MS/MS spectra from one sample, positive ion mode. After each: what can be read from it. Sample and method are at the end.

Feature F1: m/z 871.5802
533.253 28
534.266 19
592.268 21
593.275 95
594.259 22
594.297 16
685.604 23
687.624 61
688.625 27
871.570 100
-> Unassigned. Elutes at 339 s. CE 20.

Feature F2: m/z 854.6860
135.115 28
303.228 25
369.243 29 = C24H33O3+
387.249 50
395.363 24
397.380 100 = C29H49+
398.386 42
405.263 53 = C24H37O5+
406.266 23
407.281 24
-> The ion is C53H92NO7+. Class: Steroids and steroid derivatives. Elutes at 340 s. CE 20.

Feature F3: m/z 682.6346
262.252 42 = C18H32N+
263.255 7
280.262 37 = C18H34NO+
298.273 17 = C18H36NO2+
646.606 13
646.632 11
647.607 8
664.622 100 = C42H82NO4+ (loss of H2O)
665.627 43
682.630 30 = C42H84NO5+ precursor
-> Likely formula C42H83NO5 ([M+H]+, ion C42H84NO5+). Class: Sphingolipids. Elutes at 340 s. CE 20.

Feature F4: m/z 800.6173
657.883 6
659.598 100 = C43H79O4+
660.589 20
660.614 30
661.607 11
-> Lipid: PE 40:2 (C45H86NO8P, [M+H]+). Sum composition; the individual chains are not resolved. Elutes at 337 s. CE 20.

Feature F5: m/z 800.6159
659.596 100 = C43H79O4+
660.598 48
661.602 14
800.614 3 = C45H87NO8P+ precursor
-> Fragments are those of a phosphatidylethanolamine. Mass fits PE 40:2, C45H86NO8P, as [M+H]+. Elutes at 335 s. CE 20.

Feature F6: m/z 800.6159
659.594 100 = C43H79O4+
659.660 5
660.599 51
660.624 23
661.601 11
-> Level 3: PE 40:2 | C45H86NO8P | [M+H]+. Elutes at 336 s. CE 20.

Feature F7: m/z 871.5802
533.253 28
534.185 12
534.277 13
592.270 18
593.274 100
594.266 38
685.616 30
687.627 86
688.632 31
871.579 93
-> Unknown. Elutes at 338 s. CE 20.

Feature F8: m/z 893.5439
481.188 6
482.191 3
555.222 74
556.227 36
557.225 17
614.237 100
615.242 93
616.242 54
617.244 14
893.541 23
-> No annotation. Elutes at 335 s. CE 20.

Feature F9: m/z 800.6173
306.279 5 = C20H36NO+
659.463 4
659.599 100 = C43H79O4+
660.599 49
661.577 5 = C42H77O5+
661.618 11
800.623 4 = C45H87NO8P+ precursor
-> PE 40:2, C45H86NO8P, [M+H]+; phosphatidylethanolamine by its class-specific fragments. Elutes at 338 s. CE 20.

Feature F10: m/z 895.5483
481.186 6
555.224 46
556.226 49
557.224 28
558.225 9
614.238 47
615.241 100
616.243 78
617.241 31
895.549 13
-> No confident match or formula. Elutes at 338 s. CE 20.

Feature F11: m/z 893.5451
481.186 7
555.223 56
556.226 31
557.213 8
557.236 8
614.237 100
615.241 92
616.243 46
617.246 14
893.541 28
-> Unknown. Elutes at 338 s. CE 20.

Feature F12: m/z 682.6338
262.252 41 = C18H32N+
263.253 10
280.262 41 = C18H34NO+
281.266 11
298.272 16 = C18H36NO2+
646.609 21 = C42H80NO3+ (loss of 2 H2O)
664.621 100 = C42H82NO4+ (loss of H2O)
665.625 51
666.628 12
682.631 35 = C42H84NO5+ precursor
-> Likely formula C42H83NO5 ([M+H]+, ion C42H84NO5+). Class: Sphingolipids. Elutes at 341 s. CE 20.

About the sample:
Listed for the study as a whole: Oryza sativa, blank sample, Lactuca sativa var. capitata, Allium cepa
Acquired on: Waters Xevo G2 Q-Tof
This injection: growth med: soil (promix and vermiculite); tissue: leaf, stem; organism: Benincasa hispida
Data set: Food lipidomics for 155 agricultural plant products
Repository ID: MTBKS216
